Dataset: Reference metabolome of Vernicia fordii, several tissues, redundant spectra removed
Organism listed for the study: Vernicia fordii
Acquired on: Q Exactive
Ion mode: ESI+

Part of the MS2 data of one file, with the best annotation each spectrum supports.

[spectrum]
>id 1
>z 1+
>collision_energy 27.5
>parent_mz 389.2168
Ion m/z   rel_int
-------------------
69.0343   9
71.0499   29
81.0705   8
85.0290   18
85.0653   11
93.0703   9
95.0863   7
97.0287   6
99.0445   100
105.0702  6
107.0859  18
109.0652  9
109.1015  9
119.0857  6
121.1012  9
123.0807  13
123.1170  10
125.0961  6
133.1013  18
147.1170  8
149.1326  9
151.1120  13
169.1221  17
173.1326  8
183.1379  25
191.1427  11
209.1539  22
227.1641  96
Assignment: Likely formula C19H32O8 ([M+H]+, ion C19H33O8+). Estimated probability 0.90.
Peak formulas, by exact mass: 69.0343: C4H5O+ | 71.0499: C4H7O+ | 81.0705: C6H9+ | 85.0290: C4H5O2+ | 85.0653: C5H9O+ | 93.0703: C7H9+ | 95.0863: C7H11+ | 97.0287: C5H5O2+ | 99.0445: C5H7O2+ | 105.0702: C8H9+ | 107.0859: C8H11+ | 109.0652: C7H9O+ | 109.1015: C8H13+ | 119.0857: C9H11+ | 121.1012: C9H13+ | 123.0807: C8H11O+ | 123.1170: C9H15+ | 125.0961: C8H13O+ | 133.1013: C10H13+ | 147.1170: C11H15+ | 149.1326: C11H17+ | 151.1120: C10H15O+ | 169.1221: C10H17O2+ | 173.1326: C13H17+ | 183.1379: C11H19O2+ | 191.1427: C13H19O+ (C6H14O7 lost) | 209.1539: C13H21O2+ (C6H12O6 lost) | 227.1641: C13H23O3+ (C6H10O5 lost)

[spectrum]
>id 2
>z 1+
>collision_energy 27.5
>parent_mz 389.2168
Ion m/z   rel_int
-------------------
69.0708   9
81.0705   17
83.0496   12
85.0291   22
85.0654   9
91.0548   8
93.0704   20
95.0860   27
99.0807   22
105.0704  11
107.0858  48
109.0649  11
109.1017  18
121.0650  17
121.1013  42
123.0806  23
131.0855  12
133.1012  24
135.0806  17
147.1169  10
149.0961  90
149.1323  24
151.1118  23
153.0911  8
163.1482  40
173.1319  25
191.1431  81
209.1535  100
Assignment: Likely formula C19H32O8 ([M+H]+, ion C19H33O8+). Class: Fatty Acyls. Estimated probability 0.98.
Peak formulas, by exact mass: 69.0708: C5H9+ | 81.0705: C6H9+ | 83.0496: C5H7O+ | 85.0291: C4H5O2+ | 85.0654: C5H9O+ | 91.0548: C7H7+ | 93.0704: C7H9+ | 95.0860: C7H11+ | 99.0807: C6H11O+ | 105.0704: C8H9+ | 107.0858: C8H11+ | 109.0649: C7H9O+ | 109.1017: C8H13+ | 121.0650: C8H9O+ | 121.1013: C9H13+ | 123.0806: C8H11O+ | 131.0855: C10H11+ | 133.1012: C10H13+ | 135.0806: C9H11O+ | 147.1169: C11H15+ | 149.0961: C10H13O+ | 149.1323: C11H17+ | 151.1118: C10H15O+ | 153.0911: C9H13O2+ | 163.1482: C12H19+ | 173.1319: C13H17+ | 191.1431: C13H19O+ (C6H14O7 lost) | 209.1535: C13H21O2+ (C6H12O6 lost)

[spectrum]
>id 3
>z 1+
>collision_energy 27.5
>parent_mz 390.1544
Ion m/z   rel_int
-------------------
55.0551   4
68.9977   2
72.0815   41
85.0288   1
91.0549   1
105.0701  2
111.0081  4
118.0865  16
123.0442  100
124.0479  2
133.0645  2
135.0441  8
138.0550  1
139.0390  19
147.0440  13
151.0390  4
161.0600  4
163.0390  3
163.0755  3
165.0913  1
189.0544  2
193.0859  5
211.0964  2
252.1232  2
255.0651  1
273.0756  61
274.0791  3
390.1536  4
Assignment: Likely formula C20H23NO7 ([M+H]+, ion C20H24NO7+). Class: Flavonoids. Estimated probability 1.00.
Peak formulas, by exact mass: 55.0551: C4H7+ | 72.0815: C4H10N+ | 118.0865: C5H12NO2+ | 123.0442: C7H7O2+ | 135.0441: C8H7O2+ | 139.0390: C7H7O3+ | 147.0440: C9H7O2+ | 151.0390: C8H7O3+ | 193.0859: C11H13O3+ (C9H11NO4 lost) | 273.0756: C15H13O5+ (C5H11NO2 lost) | 390.1536: C20H24NO7+ (precursor)
Structure candidates for C20H23NO7 [M+H]+, most likely first: CC(C)C(N)C(=O)OC1Cc2c(O)cc(O)cc2OC1c1ccc(O)c(O)c1 (in silico): 22% | none of these: 78%

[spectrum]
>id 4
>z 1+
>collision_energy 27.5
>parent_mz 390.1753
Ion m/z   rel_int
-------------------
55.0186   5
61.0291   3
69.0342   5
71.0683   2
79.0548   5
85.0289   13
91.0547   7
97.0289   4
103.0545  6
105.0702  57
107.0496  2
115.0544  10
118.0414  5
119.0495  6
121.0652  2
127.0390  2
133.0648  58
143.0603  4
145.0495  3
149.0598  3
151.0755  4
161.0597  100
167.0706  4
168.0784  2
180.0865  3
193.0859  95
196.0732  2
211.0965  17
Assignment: [M+NH4]+, C17H24O9, COc1cc(C=CCO)cc(OC)c1OC1OC(CO)C(O)C(O)C1O, Syringin [level 2] No standard was run, so an isomer is possible. Compound class: Organooxygen compounds.
Peak formulas, by exact mass: 79.0548: C6H7+ | 85.0289: C4H5O2+ | 91.0547: C7H7+ | 103.0545: C8H7+ | 105.0702: C8H9+ | 107.0496: C7H7O+ | 115.0544: C9H7+ | 119.0495: C8H7O+ | 127.0390: C6H7O3+ | 133.0648: C9H9O+ | 145.0495: C6H9O4+ | 149.0598: C9H9O2+ | 151.0755: C9H11O2+ | 161.0597: C10H9O2+ | 167.0706: C9H11O3+ | 180.0865: C6H14NO5+ | 193.0859: C11H13O3+ (C6H15NO6 lost) | 211.0965: C11H15O4+ (C6H13NO5 lost)

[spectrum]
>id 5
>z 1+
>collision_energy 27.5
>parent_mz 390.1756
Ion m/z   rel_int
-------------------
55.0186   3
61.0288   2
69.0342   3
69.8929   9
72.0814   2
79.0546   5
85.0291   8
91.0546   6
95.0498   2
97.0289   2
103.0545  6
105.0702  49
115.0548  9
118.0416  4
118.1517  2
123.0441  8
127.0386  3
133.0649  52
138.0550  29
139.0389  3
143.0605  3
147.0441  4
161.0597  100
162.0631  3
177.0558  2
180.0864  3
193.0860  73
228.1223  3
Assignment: The ion is C17H28NO9+. Estimated probability 1.00.
Peak formulas, by exact mass: 79.0546: C6H7+ | 85.0291: C4H5O2+ | 91.0546: C7H7+ | 103.0545: C8H7+ | 105.0702: C8H9+ | 115.0548: C9H7+ | 123.0441: C7H7O2+ | 133.0649: C9H9O+ | 161.0597: C10H9O2+ | 193.0860: C11H13O3+ (C6H15NO6 lost)

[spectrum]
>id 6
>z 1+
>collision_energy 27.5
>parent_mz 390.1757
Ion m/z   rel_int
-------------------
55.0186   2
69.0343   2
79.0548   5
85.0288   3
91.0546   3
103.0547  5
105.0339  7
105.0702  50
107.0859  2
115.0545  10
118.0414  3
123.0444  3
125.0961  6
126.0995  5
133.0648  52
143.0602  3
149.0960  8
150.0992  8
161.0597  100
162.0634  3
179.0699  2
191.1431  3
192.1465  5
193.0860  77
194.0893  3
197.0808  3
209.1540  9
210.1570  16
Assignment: [M+NH4]+ of C17H24O9. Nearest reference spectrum Syringin, COc1cc(C=CCO)cc(OC)c1OC1OC(CO)C(O)C(O)C1O; the fit is partial, so an isomer is as likely. Belongs to Organooxygen compounds.
Peak formulas, by exact mass: 79.0548: C6H7+ | 85.0288: C4H5O2+ | 91.0546: C7H7+ | 103.0547: C8H7+ | 105.0702: C8H9+ | 115.0545: C9H7+ | 133.0648: C9H9O+ | 161.0597: C10H9O2+ | 179.0699: C10H11O3+ | 193.0860: C11H13O3+ (C6H15NO6 lost)

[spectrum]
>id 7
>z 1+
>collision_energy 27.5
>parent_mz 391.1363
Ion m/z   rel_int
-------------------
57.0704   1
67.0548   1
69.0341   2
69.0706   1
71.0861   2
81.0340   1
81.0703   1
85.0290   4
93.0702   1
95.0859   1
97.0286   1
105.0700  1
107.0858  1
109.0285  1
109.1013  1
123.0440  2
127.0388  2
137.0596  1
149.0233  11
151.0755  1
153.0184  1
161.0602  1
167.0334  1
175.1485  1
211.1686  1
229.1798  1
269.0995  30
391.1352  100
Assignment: Likely formula C18H24O8 ([M+Na]+, ion C18H24NaO8+). Estimated probability 0.94.
Peak formulas, by exact mass: 57.0704: C4H9+ | 69.0341: C4H5O+ | 71.0861: C5H11+ | 81.0703: C6H9+ | 85.0290: C4H5O2+ | 97.0286: C5H5O2+ | 107.0858: C8H11+ | 109.1013: C8H13+ | 123.0440: C7H7O2+ | 127.0388: C6H7O3+ | 149.0233: C8H5O3+ | 269.0995: C11H18NaO6+ (C7H6O2 lost) | 391.1352: C18H24NaO8+ (precursor)

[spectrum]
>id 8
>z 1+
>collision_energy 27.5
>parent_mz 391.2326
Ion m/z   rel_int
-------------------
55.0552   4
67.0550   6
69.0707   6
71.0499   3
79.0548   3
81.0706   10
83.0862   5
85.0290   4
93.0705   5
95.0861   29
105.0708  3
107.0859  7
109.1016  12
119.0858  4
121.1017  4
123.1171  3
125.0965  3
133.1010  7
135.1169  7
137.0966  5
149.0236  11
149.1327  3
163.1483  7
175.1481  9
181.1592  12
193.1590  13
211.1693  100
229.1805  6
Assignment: Likely formula C19H34O8 ([M+H]+, ion C19H35O8+). Estimated probability 0.92.
Peak formulas, by exact mass: 55.0552: C4H7+ | 67.0550: C5H7+ | 69.0707: C5H9+ | 81.0706: C6H9+ | 83.0862: C6H11+ | 93.0705: C7H9+ | 95.0861: C7H11+ | 107.0859: C8H11+ | 109.1016: C8H13+ | 119.0858: C9H11+ | 133.1010: C10H13+ | 135.1169: C10H15+ | 137.0966: C9H13O+ | 149.0236: C8H5O3+ | 163.1483: C12H19+ | 175.1481: C13H19+ | 181.1592: C12H21O+ | 193.1590: C13H21O+ (C6H14O7 lost) | 211.1693: C13H23O2+ (C6H12O6 lost) | 229.1805: C13H25O3+ (C6H10O5 lost)

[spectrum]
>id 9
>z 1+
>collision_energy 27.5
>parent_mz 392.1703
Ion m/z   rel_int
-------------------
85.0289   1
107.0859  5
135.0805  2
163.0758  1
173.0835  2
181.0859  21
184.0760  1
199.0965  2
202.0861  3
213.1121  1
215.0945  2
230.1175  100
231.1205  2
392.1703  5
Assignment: The ion is C20H26NO7+. Estimated probability 0.95.
Peak formulas, by exact mass: 107.0859: C8H11+ | 181.0859: C10H13O3+ | 230.1175: C14H16NO2+ (C6H10O5 lost) | 392.1703: C20H26NO7+ (precursor)

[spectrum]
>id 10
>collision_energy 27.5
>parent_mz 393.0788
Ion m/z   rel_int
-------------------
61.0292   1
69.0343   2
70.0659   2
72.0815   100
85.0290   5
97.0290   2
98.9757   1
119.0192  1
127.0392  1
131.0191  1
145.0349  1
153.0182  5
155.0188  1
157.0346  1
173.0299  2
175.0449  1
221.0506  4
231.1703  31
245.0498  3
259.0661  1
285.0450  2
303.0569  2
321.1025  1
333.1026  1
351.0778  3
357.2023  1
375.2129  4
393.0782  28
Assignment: No confident match or formula.

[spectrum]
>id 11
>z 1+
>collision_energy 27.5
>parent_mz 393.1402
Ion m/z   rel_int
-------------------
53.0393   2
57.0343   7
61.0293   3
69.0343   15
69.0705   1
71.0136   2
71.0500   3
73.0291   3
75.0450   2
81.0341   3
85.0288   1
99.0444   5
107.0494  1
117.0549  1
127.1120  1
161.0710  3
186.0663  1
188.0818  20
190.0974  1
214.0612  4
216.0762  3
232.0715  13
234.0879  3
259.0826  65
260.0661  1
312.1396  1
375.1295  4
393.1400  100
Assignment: Likely formula C17H20N4O7 ([M+H]+, ion C17H21N4O7+). Class: Pteridines and derivatives. Estimated probability 0.97.
Peak formulas, by exact mass: 57.0343: C3H5O+ | 61.0293: C2H5O2+ | 69.0343: C4H5O+ | 71.0500: C4H7O+ | 73.0291: C3H5O2+ | 81.0341: C5H5O+ | 99.0444: C5H7O2+ | 161.0710: C9H9N2O+ | 188.0818: C10H10N3O+ | 214.0612: C11H8N3O2+ (C6H13NO5 lost) | 216.0762: C11H10N3O2+ (C6H11NO5 lost) | 232.0715: C11H10N3O3+ (C6H11NO4 lost) | 234.0879: C11H12N3O3+ (C6H9NO4 lost) | 259.0826: C12H11N4O3+ (C5H10O4 lost) | 375.1295: C17H19N4O6+ (H2O lost) | 393.1400: C17H21N4O7+ (precursor)
Structure candidates for C17H20N4O7 [M+H]+, most likely first: Cc1cc2c(nc3c(=O)[nH]c(=O)nc-3n2CC(O)C(O)C(O)CO)c(O)c1C (in silico): 12% | COc1cc2c(cc1C)nc1c(=O)[nH]c(=O)nc-1n2CC(O)C(O)C(O)CO: 5% | Cc1cc2nc3c(=O)[nH]c(=O)nc-3n(CC(O)C(O)C(O)CO)c2cc1CO: 4% | Cc1cc2nc3c(=O)[nH]c(=O)nc-3n(CC(O)C(O)C(O)CO)c2c(O)c1C (in silico): 4% | none of these: 75%

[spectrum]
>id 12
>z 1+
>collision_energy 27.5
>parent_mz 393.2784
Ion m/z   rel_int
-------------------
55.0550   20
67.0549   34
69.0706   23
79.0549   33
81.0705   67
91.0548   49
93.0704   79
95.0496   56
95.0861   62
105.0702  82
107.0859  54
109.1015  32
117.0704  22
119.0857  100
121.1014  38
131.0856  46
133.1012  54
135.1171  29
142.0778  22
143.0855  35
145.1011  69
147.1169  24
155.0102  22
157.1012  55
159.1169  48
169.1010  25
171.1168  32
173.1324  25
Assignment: The ion is C27H37O2+. Class: Prenol lipids. Estimated probability 0.90.
Peak formulas, by exact mass: 55.0550: C4H7+ | 67.0549: C5H7+ | 69.0706: C5H9+ | 79.0549: C6H7+ | 81.0705: C6H9+ | 91.0548: C7H7+ | 93.0704: C7H9+ | 95.0496: C6H7O+ | 95.0861: C7H11+ | 105.0702: C8H9+ | 107.0859: C8H11+ | 109.1015: C8H13+ | 117.0704: C9H9+ | 119.0857: C9H11+ | 121.1014: C9H13+ | 131.0856: C10H11+ | 133.1012: C10H13+ | 135.1171: C10H15+ | 142.0778: C11H10+• | 143.0855: C11H11+ | 145.1011: C11H13+ | 147.1169: C11H15+ | 157.1012: C12H13+ | 159.1169: C12H15+ | 169.1010: C13H13+ | 171.1168: C13H15+ | 173.1324: C13H17+

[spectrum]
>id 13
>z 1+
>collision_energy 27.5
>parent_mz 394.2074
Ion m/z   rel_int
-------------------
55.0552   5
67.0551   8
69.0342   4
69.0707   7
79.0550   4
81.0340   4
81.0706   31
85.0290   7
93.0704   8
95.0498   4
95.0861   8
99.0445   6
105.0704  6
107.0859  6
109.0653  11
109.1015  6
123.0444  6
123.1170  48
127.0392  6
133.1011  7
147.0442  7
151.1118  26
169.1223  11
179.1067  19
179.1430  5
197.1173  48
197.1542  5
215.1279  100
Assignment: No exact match. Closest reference: Deoxyloganic acid (Not validated), CC1CCC2C(C(=O)O)=COC(OC3OC(CO)C(O)C(O)C3O)C12 ([M+NH4]+ 378.1759), shifted by +16.0313 (+CH4). Likely C17H28O9, observed as [M+NH4]+. Treat the relationship as a lead only.
Peak formulas, by exact mass: 55.0552: C4H7+ | 67.0551: C5H7+ | 69.0707: C5H9+ | 79.0550: C6H7+ | 81.0340: C5H5O+ | 81.0706: C6H9+ | 93.0704: C7H9+ | 95.0498: C6H7O+ | 95.0861: C7H11+ | 99.0445: C5H7O2+ | 105.0704: C8H9+ | 107.0859: C8H11+ | 109.0653: C7H9O+ | 109.1015: C8H13+ | 123.1170: C9H15+ | 133.1011: C10H13+ | 151.1118: C10H15O+ | 169.1223: C10H17O2+ | 179.1067: C11H15O2+ | 197.1173: C11H17O3+ (C6H15NO6 lost) | 215.1279: C11H19O4+ (C6H13NO5 lost)

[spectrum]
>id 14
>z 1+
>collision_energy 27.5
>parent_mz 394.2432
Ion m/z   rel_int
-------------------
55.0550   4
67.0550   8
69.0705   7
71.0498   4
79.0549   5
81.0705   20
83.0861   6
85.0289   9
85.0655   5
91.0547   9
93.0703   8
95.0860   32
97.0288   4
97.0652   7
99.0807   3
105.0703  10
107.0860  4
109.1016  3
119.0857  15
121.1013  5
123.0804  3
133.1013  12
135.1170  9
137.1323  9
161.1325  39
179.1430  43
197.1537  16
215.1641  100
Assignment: Likely formula C18H32O8 ([M+NH4]+, ion C18H36NO8+). Estimated probability 0.98.
Peak formulas, by exact mass: 55.0550: C4H7+ | 67.0550: C5H7+ | 69.0705: C5H9+ | 71.0498: C4H7O+ | 79.0549: C6H7+ | 81.0705: C6H9+ | 83.0861: C6H11+ | 85.0289: C4H5O2+ | 85.0655: C5H9O+ | 91.0547: C7H7+ | 93.0703: C7H9+ | 95.0860: C7H11+ | 97.0652: C6H9O+ | 105.0703: C8H9+ | 107.0860: C8H11+ | 119.0857: C9H11+ | 121.1013: C9H13+ | 133.1013: C10H13+ | 135.1170: C10H15+ | 137.1323: C10H17+ | 161.1325: C12H17+ | 179.1430: C12H19O+ | 197.1537: C12H21O2+ (C6H15NO6 lost) | 215.1641: C12H23O3+ (C6H13NO5 lost)

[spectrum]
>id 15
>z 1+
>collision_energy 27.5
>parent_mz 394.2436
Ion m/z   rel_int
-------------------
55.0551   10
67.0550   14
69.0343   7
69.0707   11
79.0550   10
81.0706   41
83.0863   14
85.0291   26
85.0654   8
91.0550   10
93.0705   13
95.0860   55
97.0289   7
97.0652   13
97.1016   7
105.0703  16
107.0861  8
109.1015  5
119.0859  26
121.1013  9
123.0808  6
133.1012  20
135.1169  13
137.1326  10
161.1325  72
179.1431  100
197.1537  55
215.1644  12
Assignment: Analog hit: a known compound | CC(=O)CCC1=C(C)C(OC2OC(CO)C(O)C(O)C2O)C(O)CC1(C)C | [M+NH4]+ | delta -12.0000 | -C. Formula C18H32O8, [M+NH4]+. The formula is firmer than the structure.
Peak formulas, by exact mass: 55.0551: C4H7+ | 67.0550: C5H7+ | 69.0343: C4H5O+ | 69.0707: C5H9+ | 79.0550: C6H7+ | 81.0706: C6H9+ | 83.0863: C6H11+ | 85.0291: C4H5O2+ | 85.0654: C5H9O+ | 91.0550: C7H7+ | 93.0705: C7H9+ | 95.0860: C7H11+ | 97.0289: C5H5O2+ | 97.0652: C6H9O+ | 97.1016: C7H13+ | 105.0703: C8H9+ | 107.0861: C8H11+ | 109.1015: C8H13+ | 119.0859: C9H11+ | 121.1013: C9H13+ | 123.0808: C8H11O+ | 133.1012: C10H13+ | 135.1169: C10H15+ | 137.1326: C10H17+ | 161.1325: C12H17+ | 179.1431: C12H19O+ | 197.1537: C12H21O2+ (C6H15NO6 lost) | 215.1644: C12H23O3+ (C6H13NO5 lost)

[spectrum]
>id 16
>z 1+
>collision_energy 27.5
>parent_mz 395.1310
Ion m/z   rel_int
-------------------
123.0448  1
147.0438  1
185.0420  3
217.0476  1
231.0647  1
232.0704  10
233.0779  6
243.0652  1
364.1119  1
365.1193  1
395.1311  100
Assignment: C17H24O9, seen as [M+Na]+. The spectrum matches Syringin, COc1cc(C=CCO)cc(OC)c1OC1OC(CO)C(O)C(O)C1O (MSI level 2). A positional isomer or stereoisomer could give the same spectrum. Class: Organooxygen compounds.
Peak formulas, by exact mass: 185.0420: C6H10NaO5+ | 217.0476: C10H10NaO4+ (C7H14O5 lost) | 232.0704: C11H13NaO4+• | 233.0779: C11H14NaO4+ (C6H10O5 lost) | 364.1119: C16H21NaO8+• | 395.1311: C17H24NaO9+ (precursor)

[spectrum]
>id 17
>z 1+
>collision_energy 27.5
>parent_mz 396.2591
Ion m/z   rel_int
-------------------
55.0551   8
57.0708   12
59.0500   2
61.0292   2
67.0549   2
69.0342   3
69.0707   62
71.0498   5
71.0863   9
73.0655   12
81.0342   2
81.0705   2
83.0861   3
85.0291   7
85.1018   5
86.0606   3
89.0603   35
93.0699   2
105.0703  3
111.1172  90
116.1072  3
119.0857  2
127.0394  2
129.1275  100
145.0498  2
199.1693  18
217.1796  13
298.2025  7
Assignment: Likely formula C18H34O8 ([M+NH4]+, ion C18H38NO8+). Estimated probability 0.99.
Peak formulas, by exact mass: 55.0551: C4H7+ | 57.0708: C4H9+ | 69.0707: C5H9+ | 71.0498: C4H7O+ | 71.0863: C5H11+ | 73.0655: C4H9O+ | 85.0291: C4H5O2+ | 85.1018: C6H13+ | 89.0603: C4H9O2+ | 111.1172: C8H15+ | 129.1275: C8H17O+ | 199.1693: C12H23O2+ (C6H15NO6 lost) | 217.1796: C12H25O3+ (C6H13NO5 lost) | 298.2025: C16H28NO4+ (C2H10O4 lost)

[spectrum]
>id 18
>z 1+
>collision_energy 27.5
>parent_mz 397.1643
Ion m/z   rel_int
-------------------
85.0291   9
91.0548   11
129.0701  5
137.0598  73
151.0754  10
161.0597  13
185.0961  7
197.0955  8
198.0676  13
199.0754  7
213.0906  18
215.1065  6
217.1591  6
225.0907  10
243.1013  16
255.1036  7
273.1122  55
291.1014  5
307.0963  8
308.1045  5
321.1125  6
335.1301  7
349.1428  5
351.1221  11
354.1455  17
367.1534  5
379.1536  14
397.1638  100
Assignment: The ion is C23H25O6+. Estimated probability 0.98.
Peak formulas, by exact mass: 85.0291: C4H5O2+ | 91.0548: C7H7+ | 129.0701: C10H9+ | 137.0598: C8H9O2+ | 151.0754: C9H11O2+ | 161.0597: C10H9O2+ | 185.0961: C13H13O+ | 197.0955: C14H13O+ | 198.0676: C13H10O2+• | 199.0754: C13H11O2+ (C10H14O4 lost) | 213.0906: C14H13O2+ (C9H12O4 lost) | 215.1065: C14H15O2+ (C9H10O4 lost) | 217.1591: C15H21O+ (C8H4O5 lost) | 225.0907: C15H13O2+ (C8H12O4 lost) | 243.1013: C15H15O3+ (C8H10O3 lost) | 273.1122: C16H17O4+ (C7H8O2 lost) | 291.1014: C19H15O3+ (C4H10O3 lost) | 307.0963: C19H15O4+ (C4H10O2 lost) | 321.1125: C20H17O4+ (C3H8O2 lost) | 349.1428: C22H21O4+ (CH4O2 lost) | 351.1221: C21H19O5+ (C2H6O lost) | 354.1455: C21H22O5+• | 367.1534: C22H23O5+ (CH2O lost) | 379.1536: C23H23O5+ (H2O lost) | 397.1638: C23H25O6+ (precursor)

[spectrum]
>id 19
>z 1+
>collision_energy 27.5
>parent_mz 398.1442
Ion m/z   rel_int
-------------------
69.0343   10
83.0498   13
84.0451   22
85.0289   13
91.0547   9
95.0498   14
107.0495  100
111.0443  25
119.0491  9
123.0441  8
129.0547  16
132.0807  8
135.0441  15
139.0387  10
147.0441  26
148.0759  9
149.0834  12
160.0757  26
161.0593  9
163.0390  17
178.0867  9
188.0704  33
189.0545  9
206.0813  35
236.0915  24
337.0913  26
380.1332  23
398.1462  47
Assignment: The ion is C18H24NO9+. Class: Organooxygen compounds. Estimated probability 0.99.
Peak formulas, by exact mass: 69.0343: C4H5O+ | 83.0498: C5H7O+ | 84.0451: C4H6NO+ | 85.0289: C4H5O2+ | 91.0547: C7H7+ | 95.0498: C6H7O+ | 107.0495: C7H7O+ | 111.0443: C6H7O2+ | 119.0491: C8H7O+ | 123.0441: C7H7O2+ | 129.0547: C6H9O3+ | 132.0807: C9H10N+ | 135.0441: C8H7O2+ | 139.0387: C7H7O3+ | 147.0441: C9H7O2+ | 148.0759: C9H10NO+ | 149.0834: C9H11NO+• | 160.0757: C10H10NO+ | 161.0593: C10H9O2+ | 163.0390: C9H7O3+ | 178.0867: C10H12NO2+ | 188.0704: C11H10NO2+ | 189.0545: C11H9O3+ | 206.0813: C11H12NO3+ (C7H12O6 lost) | 236.0915: C12H14NO4+ (C6H10O5 lost) | 337.0913: C16H17O8+ (C2H7NO lost) | 380.1332: C18H22NO8+ (H2O lost) | 398.1462: C18H24NO9+ (precursor)

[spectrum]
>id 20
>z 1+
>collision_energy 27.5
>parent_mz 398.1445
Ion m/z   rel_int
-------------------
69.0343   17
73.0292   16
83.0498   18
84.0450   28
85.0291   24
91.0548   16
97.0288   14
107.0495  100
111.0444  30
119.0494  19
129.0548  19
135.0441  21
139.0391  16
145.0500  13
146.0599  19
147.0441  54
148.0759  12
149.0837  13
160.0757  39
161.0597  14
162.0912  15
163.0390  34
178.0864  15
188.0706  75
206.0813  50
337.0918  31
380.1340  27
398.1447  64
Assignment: The ion is C18H24NO9+. Class: Organooxygen compounds. Estimated probability 0.99.
Peak formulas, by exact mass: 69.0343: C4H5O+ | 73.0292: C3H5O2+ | 83.0498: C5H7O+ | 84.0450: C4H6NO+ | 85.0291: C4H5O2+ | 91.0548: C7H7+ | 97.0288: C5H5O2+ | 107.0495: C7H7O+ | 111.0444: C6H7O2+ | 119.0494: C8H7O+ | 129.0548: C6H9O3+ | 135.0441: C8H7O2+ | 139.0391: C7H7O3+ | 145.0500: C6H9O4+ | 146.0599: C9H8NO+ | 147.0441: C9H7O2+ | 148.0759: C9H10NO+ | 149.0837: C9H11NO+• | 160.0757: C10H10NO+ | 161.0597: C10H9O2+ | 162.0912: C10H12NO+ | 163.0390: C9H7O3+ | 178.0864: C10H12NO2+ | 188.0706: C11H10NO2+ | 206.0813: C11H12NO3+ (C7H12O6 lost) | 337.0918: C16H17O8+ (C2H7NO lost) | 380.1340: C18H22NO8+ (H2O lost) | 398.1447: C18H24NO9+ (precursor)

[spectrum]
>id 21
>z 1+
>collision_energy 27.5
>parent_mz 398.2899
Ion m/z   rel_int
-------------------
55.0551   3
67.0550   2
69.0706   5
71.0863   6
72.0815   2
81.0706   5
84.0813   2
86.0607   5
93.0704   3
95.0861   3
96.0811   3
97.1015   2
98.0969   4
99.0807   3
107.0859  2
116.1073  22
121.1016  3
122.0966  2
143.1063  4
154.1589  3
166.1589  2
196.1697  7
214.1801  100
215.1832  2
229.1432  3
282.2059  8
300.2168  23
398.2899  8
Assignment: Ion formula probably C22H40NO5+. Estimated probability 0.79.
Peak formulas, by exact mass: 69.0706: C5H9+ | 71.0863: C5H11+ | 81.0706: C6H9+ | 86.0607: C4H8NO+ | 116.1073: C6H14NO+ | 196.1697: C12H22NO+ | 214.1801: C12H24NO2+ (C10H16O3 lost) | 282.2059: C16H28NO3+ (C6H12O2 lost) | 300.2168: C16H30NO4+ (C6H10O lost) | 398.2899: C22H40NO5+ (precursor)

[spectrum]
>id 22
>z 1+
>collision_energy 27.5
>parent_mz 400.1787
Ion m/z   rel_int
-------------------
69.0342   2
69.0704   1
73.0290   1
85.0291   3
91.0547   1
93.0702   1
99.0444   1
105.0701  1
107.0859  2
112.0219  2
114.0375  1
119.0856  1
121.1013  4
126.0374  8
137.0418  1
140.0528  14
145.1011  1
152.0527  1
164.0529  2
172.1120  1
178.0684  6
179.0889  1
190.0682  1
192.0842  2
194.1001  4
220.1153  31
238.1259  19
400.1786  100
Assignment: Precursor ion composition C19H30NO6S+; no structure assigned.
Peak formulas, by exact mass: 69.0342: C4H5O+ | 85.0291: C4H5O2+ | 105.0701: C8H9+ | 107.0859: C8H11+ | 112.0219: C5H6NS+ | 121.1013: C9H13+ | 126.0374: C6H8NS+ | 137.0418: C8H9S+ | 140.0528: C7H10NS+ | 164.0529: C9H10NS+ | 178.0684: C10H12NS+ | 192.0842: C11H14NS+ | 194.1001: C11H16NS+ | 220.1153: C13H18NS+ (C6H12O6 lost) | 238.1259: C13H20NOS+ (C6H10O5 lost) | 400.1786: C19H30NO6S+ (precursor)
